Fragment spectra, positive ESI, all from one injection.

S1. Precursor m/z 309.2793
• [55.055] 49.6 C4H7+
• [69.070] 81.1 C5H9+
• [81.070] 100.0 C6H9+
• [83.049] 61.0 C5H7O+
• [83.086] 61.0 C6H11+
• [95.086] 87.0 C7H11+
• [107.086] 41.0 C8H11+
• [109.102] 62.7 C8H13+
• [123.117] 48.5 C9H15+ (loss of C11H22O2)
• [291.269] 66.0 C20H35O+ (loss of H2O)
ID: The ion is C20H37O2+. Elutes at 3.7 min.

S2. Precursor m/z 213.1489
• [67.055] 66.3 C5H7+ (loss of C7H14O3)
• [79.055] 23.8 C6H7+ (loss of C6H14O3)
• [81.070] 100.0 C6H9+ (loss of C6H12O3)
• [83.086] 26.7 C6H11+ (loss of C6H10O3)
• [93.070] 61.6 C7H9+ (loss of C5H12O3)
• [95.086] 29.6 C7H11+ (loss of C5H10O3)
• [107.086] 37.7 C8H11+ (loss of C4H10O3)
• [133.102] 26.9 C10H13+ (loss of C2H8O3)
• [135.117] 25.6 C10H15+ (loss of C2H6O3)
• [149.133] 42.0 C11H17+ (loss of CH2O2 + H2O)
ID: The ion is C12H21O3+. Elutes at 3.7 min.

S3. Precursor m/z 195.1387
• [67.055] 62.4 C5H7+ (loss of C7H12O2)
• [81.070] 100.0 C6H9+ (loss of C6H10O2)
• [93.070] 60.0 C7H9+ (loss of C5H10O2)
• [95.086] 31.4 C7H11+ (loss of C5H8O2)
• [107.086] 33.0 C8H11+ (loss of C4H8O2)
• [113.964] 86.2
• [131.975] 44.3
• [133.102] 36.6 C10H13+ (loss of C2H6O2)
• [135.117] 44.5 C10H15+ (loss of C2H4O2)
• [149.133] 32.7 C11H17+ (loss of CH2O2)
ID: The ion is C12H19O2+. Class: Lactones. Elutes at 3.8 min.

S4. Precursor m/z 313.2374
• [67.055] 100.0 C5H7+
• [69.070] 48.0 C5H9+
• [81.070] 97.7 C6H9+
• [93.070] 67.1 C7H9+
• [95.086] 69.1 C7H11+
• [107.086] 52.2 C8H11+
• [109.102] 84.9 C8H13+
• [121.102] 50.4 C9H13+ (loss of C9H20O4)
• [173.118] 58.3
• [277.217] 85.5 C18H29O2+ (loss of 2 H2O)
ID: Level 3: related to FA 18:2;O, with +O (+15.9949 Da). Ion C18H33O4+, neutral C18H32O4. Most simply an extra oxygen (hydroxylated or oxidized form), position undetermined. Treat the relationship as a lead only. Elutes at 3.8 min.

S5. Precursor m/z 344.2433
• [67.055] 54.5 C5H7+
• [79.055] 55.5 C6H7+
• [81.070] 79.8 C6H9+
• [93.070] 100.0 C7H9+
• [95.086] 71.4 C7H11+
• [97.101] 57.4 C7H13+
• [107.086] 45.4 C8H11+
• [109.102] 45.9 C8H13+
• [121.102] 56.7 C9H13+
• [228.048] 81.8
ID: Likely formula C18H30O5 ([M+NH4]+, ion C18H34NO5+). Elutes at 3.9 min.

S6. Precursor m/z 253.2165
• [69.070] 100.0 C5H9+ (loss of C11H20O2)
• [81.070] 81.7 C6H9+ (loss of C10H20O2)
• [83.086] 85.5 C6H11+ (loss of C10H18O2)
• [95.086] 83.2 C7H11+ (loss of C9H18O2)
• [97.101] 81.1 C7H13+ (loss of C9H16O2)
• [109.102] 43.7 C8H13+ (loss of C8H16O2)
• [121.102] 61.5 C9H13+ (loss of C7H16O2)
• [135.117] 58.5 C10H15+ (loss of C6H14O2)
• [217.195] 61.7 C16H25+ (loss of 2 H2O)
• [253.217] 40.5 C16H29O2+ precursor
ID: The ion is C16H29O2+. Class: Fatty Acyls. Elutes at 3.9 min.

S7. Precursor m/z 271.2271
• [55.055] 36.9 C4H7+
• [69.070] 100.0 C5H9+
• [81.070] 73.5 C6H9+ (loss of C10H22O3)
• [83.086] 73.9 C6H11+ (loss of C10H20O3)
• [95.086] 82.7 C7H11+ (loss of C9H20O3)
• [97.101] 86.2 C7H13+ (loss of C9H18O3)
• [109.102] 43.1 C8H13+ (loss of C8H18O3)
• [121.102] 60.1 C9H13+ (loss of C7H18O3)
• [135.117] 50.7 C10H15+ (loss of C6H16O3)
• [217.195] 54.7 C16H25+ (loss of 3 H2O)
ID: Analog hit: 16-hydroxypalmitic acid | O=C(O)CCCCCCCCCCCCCCCO | [M+H]+ | delta -2.0157 | -H2. Likely C16H30O3, observed as [M+H]+. Likely change: two fewer hydrogens (one more ring or double bond). The link is tentative. Elutes at 3.9 min.

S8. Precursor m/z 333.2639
• [67.055] 57.9 C5H7+
• [81.070] 84.0 C6H9+
• [93.070] 24.6 C7H9+
• [95.086] 75.7 C7H11+
• [109.102] 40.6 C8H13+
• [113.096] 32.5 C7H13O+
• [121.102] 22.9 C9H13+
• [123.117] 27.3 C9H15+
• [133.102] 21.9 C10H13+
• [279.232] 100.0 C18H31O2+ (loss of 3 H2O)
ID: Likely formula C18H36O5 ([M+H]+, ion C18H37O5+). Class: Fatty Acyls. Elutes at 3.9 min.
Structure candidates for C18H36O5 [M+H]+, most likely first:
0.05 CCCCCC(O)C(O)CC(O)CCCCCCCCC(=O)O (in silico)
0.04 9,10,13-trihydroxystearic acid, CCCCCC(O)CCC(O)C(O)CCCCCCCC(=O)O
0.03 9,12,13-trihydroxyoctadecanoic acid, CCCCCC(O)C(O)CCC(O)CCCCCCCC(=O)O (in silico)
0.88 not listed

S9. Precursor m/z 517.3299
• [72.081] 21.3
• [86.097] 46.4
• [107.086] 20.9 C8H11+
• [126.022] 50.8 C2H8NO3S+
• [161.133] 19.8 C12H17+
• [188.071] 36.8
• [201.165] 25.0 C15H21+
• [382.202] 19.8
• [464.284] 100.0 C26H42NO4S+ (loss of 2 H2O + NH3)
• [465.286] 35.7
ID: [M+NH4]+ of C26H45NO6S. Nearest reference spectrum Taurochenodeoxycholic acid, C12(C)CCC3C(C(O)CC4CC(O)CCC43C)C1CCC2C(C)CCC(=O)NCCS(=O)(=O)O; the fit is partial, so an isomer is as likely. Alternative with the same formula: CSCCC(NC(CO)C1(O)CCC2C3CCC4CC(O)CCC4(C)C3C(O)CC21C)C(=O)O. Compound class: Lipids and lipid-like molecules / Steroids and steroid derivatives. Elutes at 3.9 min.

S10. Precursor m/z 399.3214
• [67.055] 24.1 C5H7+
• [70.066] 100.0 C4H8N+
• [81.070] 40.4 C6H9+
• [93.070] 21.8 C7H9+
• [95.086] 39.5 C7H11+
• [109.102] 28.5 C8H13+
• [121.102] 22.7 C9H13+
• [363.301] 66.8 C22H39N2O2+ (loss of 2 H2O)
• [364.305] 21.0
• [381.312] 27.8 C22H41N2O3+ (loss of H2O)
ID: Likely formula C22H42N2O4 ([M+H]+, ion C22H43N2O4+). Elutes at 3.9 min.

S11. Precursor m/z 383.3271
• [67.055] 7.0 C5H7+
• [70.066] 21.2 C4H8N+
• [72.081] 68.7 C4H10N+
• [81.070] 11.1 C6H9+
• [95.086] 12.4 C7H11+
• [121.102] 6.4 C9H13+
• [348.290] 59.5 C22H38NO2+ (loss of H2O + NH3)
• [349.294] 16.0
• [365.317] 100.0 C22H41N2O2+ (loss of H2O)
• [366.320] 27.7
ID: Likely formula C22H42N2O3 ([M+H]+, ion C22H43N2O3+). Elutes at 4.0 min.

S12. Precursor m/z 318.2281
• [81.070] 27.3 C6H9+
• [95.086] 32.9 C7H11+
• [109.102] 29.5 C8H13+
• [139.076] 37.7 C8H11O2+ (loss of C8H21NO3)
• [153.091] 20.8 C9H13O2+ (loss of C7H19NO3)
• [201.165] 33.1 C15H21+ (loss of CH11NO5)
• [219.175] 27.6 C15H23O+ (loss of CH9NO4)
• [237.185] 100.0 C15H25O2+ (loss of CH7NO3)
• [265.180] 42.4 C16H25O3+ (loss of 2 H2O + NH3)
• [283.191] 18.3 C16H27O4+ (loss of H2O + NH3)
ID: Likely formula C16H28O5 ([M+NH4]+, ion C16H32NO5+). Elutes at 4.0 min.

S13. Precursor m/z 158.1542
• [57.070] 9.8 C4H9+ (loss of C5H11NO)
• [70.066] 3.3 C4H8N+ (loss of C5H12O)
• [72.045] 3.6 C3H6NO+ (loss of C6H14)
• [72.081] 13.4 C4H10N+ (loss of C5H10O)
• [98.060] 2.7
• [102.092] 37.2 C5H12NO+ (loss of C4H8)
• [112.076] 3.7
• [114.055] 3.6
• [118.087] 3.4
• [158.154] 100.0 C9H20NO+ precursor
ID: Likely formula C9H19NO ([M+H]+, ion C9H20NO+). Elutes at 4.0 min.
Structure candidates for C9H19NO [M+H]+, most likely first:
0.11 N,N-dibutylformamide, CCCCN(C=O)CCCC
0.04 N-(2-methylpropyl)pentanamide, CCCCC(=O)NCC(C)C
0.85 not listed

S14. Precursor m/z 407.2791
• [199.149] 15.3 C15H19+
• [213.164] 25.3 C16H21+ (loss of C8H18O5)
• [243.138] 34.5
• [307.242] 33.2 C23H31+ (loss of CH8O5)
• [325.253] 19.3 C23H33O+ (loss of CH6O4)
• [335.237] 25.5 C24H31O+ (loss of H8O4)
• [353.248] 100.0 C24H33O2+ (loss of 3 H2O)
• [354.252] 30.9
• [371.259] 51.3 C24H35O3+ (loss of 2 H2O)
• [389.269] 17.0 C24H37O4+ (loss of H2O)
ID: Level 2: 3-alpha-7-beta-12-keto | C24H38O5 | [M+H]+ | OC(=O)CCC(C)C1CCC2C3C(O)CC4CC(O)CCC4(C)C3CC(=O)C12C. Elutes at 4.0 min.

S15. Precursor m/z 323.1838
• [69.070] 22.6 C5H9+
• [81.070] 26.9 C6H9+
• [83.086] 14.5 C6H11+
• [93.070] 26.0 C7H9+
• [95.086] 29.9 C7H11+
• [107.086] 16.0 C8H11+
• [109.102] 23.4 C8H13+
• [121.102] 19.7 C9H13+
• [123.117] 18.4 C9H15+
• [323.183] 100.0 C16H28NaO5+ precursor
ID: Likely formula C16H28O5 ([M+Na]+, ion C16H28NaO5+). Another ion of the same compound would help confirm this. Elutes at 4.0 min.

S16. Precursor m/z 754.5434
• [72.081] 50.6 C4H10N+
• [86.097] 67.4 C5H12N+
• [157.134] 48.7 C8H17N2O+
• [185.129] 100.0 C9H17N2O2+
• [185.166] 34.1 C10H21N2O+
• [213.160] 31.2 C11H21N2O2+
• [227.176] 19.3 C12H23N2O2+
• [239.176] 15.9 C13H23N2O2+
• [284.197] 86.5 C14H26N3O3+
• [397.282] 43.4
ID: Likely formula C38H71N7O8 ([M+H]+, ion C38H72N7O8+). Elutes at 4.0 min.

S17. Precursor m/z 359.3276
• [71.050] 64.4 C4H7O+
• [81.070] 98.8 C6H9+
• [93.070] 93.2 C7H9+
• [95.086] 96.3 C7H11+
• [107.086] 66.6 C8H11+
• [109.102] 86.6 C8H13+
• [121.102] 85.8 C9H13+
• [173.118] 65.8 C9H17O3+ (loss of C11H26N2)
• [324.290] 100.0 C20H38NO2+ (loss of H2O + NH3)
• [341.317] 74.2 C20H41N2O2+ (loss of H2O)
ID: Likely formula C20H42N2O3 ([M+H]+, ion C20H43N2O3+). Elutes at 4.0 min.
Structure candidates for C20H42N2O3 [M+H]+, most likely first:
0.07 NCCCCNC(=O)CCCCCCCCC(O)CCCCCCO (in silico)
0.04 NCCCCNC(=O)CCCCCCCC(O)CCCCCCCO (in silico)
0.89 not listed

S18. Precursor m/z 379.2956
• [67.055] 21.0 C5H7+
• [72.081] 69.0 C4H10N+
• [81.070] 23.2 C6H9+
• [95.086] 16.2 C7H11+
• [109.102] 14.8 C8H13+
• [147.081] 14.4 C10H11O+
• [344.259] 39.8 C22H34NO2+ (loss of H2O + NH3)
• [361.285] 100.0 C22H37N2O2+ (loss of H2O)
• [362.289] 28.0
• [379.296] 39.8 C22H39N2O3+ precursor
ID: Likely formula C22H38N2O3 ([M+H]+, ion C22H39N2O3+). Elutes at 4.0 min.

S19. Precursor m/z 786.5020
• [85.029] 99.1 C4H5O2+
• [95.086] 43.7 C7H11+
• [97.029] 86.5 C5H5O2+
• [115.039] 43.5 C5H7O3+
• [145.050] 47.4 C6H9O4+
• [189.164] 46.0 C14H21+
• [207.175] 49.5 C14H23O+
• [421.347] 54.8 C30H45O+
• [439.358] 100.0 C30H47O2+
• [457.368] 59.4 C30H49O3+
ID: Likely formula C41H68O13 ([M+NH4]+, ion C41H72NO13+). Class: Prenol lipids. Elutes at 4.1 min.

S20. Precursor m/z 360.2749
• [67.055] 56.5 C5H7+
• [71.050] 100.0 C4H7O+
• [81.070] 81.8 C6H9+
• [93.070] 89.2 C7H9+
• [95.086] 70.9 C7H11+
• [107.086] 76.8 C8H11+
• [109.102] 57.1 C8H13+
• [121.102] 88.6 C9H13+
• [173.118] 92.2 C9H17O3+ (loss of C10H21NO2)
• [275.201] 87.1 C18H27O2+ (loss of CH11NO3)
ID: The ion is C19H38NO5+. Class: Fatty Acyls. Elutes at 4.1 min.

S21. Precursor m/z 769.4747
• [85.029] 96.7 C4H5O2+
• [95.086] 79.2 C7H11+
• [97.029] 94.3 C5H5O2+
• [109.102] 59.2 C8H13+
• [175.149] 55.4 C13H19+
• [189.164] 59.8 C14H21+
• [207.175] 52.9 C14H23O+
• [421.347] 60.8
• [439.358] 100.0 C30H47O2+
• [457.368] 67.5 C30H49O3+
ID: Level 3: related to the [M+H]+ ion of Cauloside C, CC1(C)CCC2(C(=O)O)CCC3(C)C(=CCC4C5(C)CCC(OC6OCC(O)C(O)C6OC6OC(CO)C(O)C(O)C6O)C(C)(CO)C5CCC43C)C2C1, with +H2 (+2.0157 Da). That gives C41H68O13 ([M+H]+). The scaffold is a hypothesis. Elutes at 4.1 min.

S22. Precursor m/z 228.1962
• [67.055] 36.5 C5H7+ (loss of C8H19NO2)
• [81.070] 49.1 C6H9+ (loss of C7H17NO2)
• [83.086] 44.2 C6H11+ (loss of C7H15NO2)
• [95.086] 100.0 C7H11+ (loss of C6H15NO2)
• [97.101] 28.5 C7H13+ (loss of C6H13NO2)
• [109.102] 66.7 C8H13+ (loss of C5H13NO2)
• [119.086] 23.9 C9H11+ (loss of C4H15NO2)
• [133.102] 25.9 C10H13+ (loss of C3H13NO2)
• [175.149] 65.6 C13H19+ (loss of 2 H2O + NH3)
• [193.160] 24.4 C13H21O+ (loss of H2O + NH3)
ID: The ion is C13H26NO2+. Elutes at 4.1 min.

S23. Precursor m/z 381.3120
• [70.066] 44.7 C4H8N+
• [72.081] 100.0 C4H10N+
• [81.070] 29.5 C6H9+
• [93.070] 32.5 C7H9+
• [95.086] 33.9 C7H11+
• [121.102] 23.8 C9H13+
• [346.275] 39.8 C22H36NO2+ (loss of H2O + NH3)
• [363.251] 29.7
• [363.301] 80.7 C22H39N2O2+ (loss of H2O)
• [381.312] 84.0 C22H41N2O3+ precursor
ID: The ion is C22H41N2O3+. Elutes at 4.1 min.

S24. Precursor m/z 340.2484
• [69.070] 3.5
• [81.070] 6.5 C6H9+
• [93.070] 3.8
• [95.086] 5.3 C7H11+
• [109.065] 10.7 C7H9O+
• [109.102] 4.1 C8H13+
• [111.081] 3.7
• [322.238] 100.0 C19H32NO3+ (loss of H2O)
• [323.242] 24.4
• [340.248] 16.8 C19H34NO4+ precursor
ID: Likely formula C19H33NO4 ([M+H]+, ion C19H34NO4+). Elutes at 4.1 min.

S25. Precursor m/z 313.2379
• [67.055] 32.3 C5H7+
• [71.086] 50.2 C5H11+
• [81.070] 33.1 C6H9+
• [95.086] 33.4 C7H11+
• [99.081] 52.1 C6H11O+
• [109.102] 27.5 C8H13+
• [141.128] 76.1
• [169.123] 31.5 C10H17O2+ (loss of C8H16O2)
• [277.217] 71.5 C18H29O2+ (loss of 2 H2O)
• [295.227] 100.0 C18H31O3+ (loss of H2O)
ID: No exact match. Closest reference: FA 18:2;O ([M+H]+ 297.2424), shifted by +15.9949 (+O). So [M+H]+ of C18H32O4. Suggests an extra oxygen (hydroxylated or oxidized form). The link is tentative. Elutes at 4.2 min.

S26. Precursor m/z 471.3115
• [95.086] 75.2 C7H11+
• [107.086] 75.4 C8H11+
• [119.086] 87.1 C9H11+
• [149.096] 74.6 C10H13O+
• [159.117] 100.0 C12H15+
• [173.133] 77.2 C13H17+
• [175.112] 83.4 C12H15O+
• [389.285] 69.0 C28H37O+ (loss of CH6O4)
• [407.295] 85.3 C28H39O2+ (loss of CH2O2 + H2O)
• [435.290] 84.4 C29H39O3+ (loss of 2 H2O)
ID: Likely formula C29H42O5 ([M+H]+, ion C29H43O5+). Elutes at 4.2 min.

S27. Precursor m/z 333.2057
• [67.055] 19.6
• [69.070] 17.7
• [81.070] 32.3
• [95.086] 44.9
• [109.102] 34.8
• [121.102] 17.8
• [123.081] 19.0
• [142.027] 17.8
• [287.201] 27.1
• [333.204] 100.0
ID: Unknown. Elutes at 4.2 min.

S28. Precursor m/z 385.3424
• [72.082] 44.0 C4H10N+
• [81.071] 8.8 C6H9+
• [95.087] 11.1 C7H11+
• [109.102] 6.9 C8H13+
• [121.103] 6.6 C9H13+
• [350.306] 75.3 C22H40NO2+ (loss of H2O + NH3)
• [351.309] 22.0
• [367.332] 100.0 C22H43N2O2+ (loss of H2O)
• [368.336] 24.2
• [385.343] 29.1 C22H45N2O3+ precursor
ID: Likely formula C22H44N2O3 ([M+H]+, ion C22H45N2O3+). Elutes at 4.2 min.

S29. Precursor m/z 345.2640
• [67.055] 54.2 C5H7+
• [71.049] 31.5 C4H7O+
• [81.070] 72.8 C6H9+
• [93.070] 54.7 C7H9+
• [95.086] 94.9 C7H11+
• [107.086] 56.0 C8H11+
• [109.102] 42.8 C8H13+
• [121.102] 100.0 C9H13+
• [135.117] 72.0 C10H15+
• [277.216] 55.7 C18H29O2+ (loss of CH8O3)
ID: Likely formula C19H36O5 ([M+H]+, ion C19H37O5+). Class: Fatty Acyls. Elutes at 4.2 min.

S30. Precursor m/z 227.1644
• [67.055] 15.4 C5H7+ (loss of C8H16O3)
• [71.049] 100.0 C4H7O+ (loss of C9H16O2)
• [81.070] 29.3 C6H9+ (loss of C7H14O3)
• [93.070] 13.6 C7H9+ (loss of C6H14O3)
• [95.086] 14.1 C7H11+ (loss of C6H12O3)
• [107.086] 5.4 C8H11+ (loss of C5H12O3)
• [133.102] 5.6 C10H13+ (loss of C3H10O3)
• [135.117] 12.1 C10H15+ (loss of C3H8O3)
• [149.133] 7.4 C11H17+ (loss of C2H6O3)
• [159.117] 9.8 C12H15+ (loss of CH8O3)
ID: The ion is C13H23O3+. Class: Fatty Acyls. Elutes at 4.2 min.

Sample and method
Source: Mus musculus
Mass spectrometer: Q Exactive
Study design: Fecal samples from additional Ldlr-/- mice were collected over time to study how diet and intermittent hypoxia and hypercapnia affect the gut metabolome, especially microbial conjugated bile acids. The design is longitudinal with repeated fecal sampling per mouse.
Material: feces
Study: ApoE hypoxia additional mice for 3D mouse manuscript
Keywords: bile acids, murine
Repository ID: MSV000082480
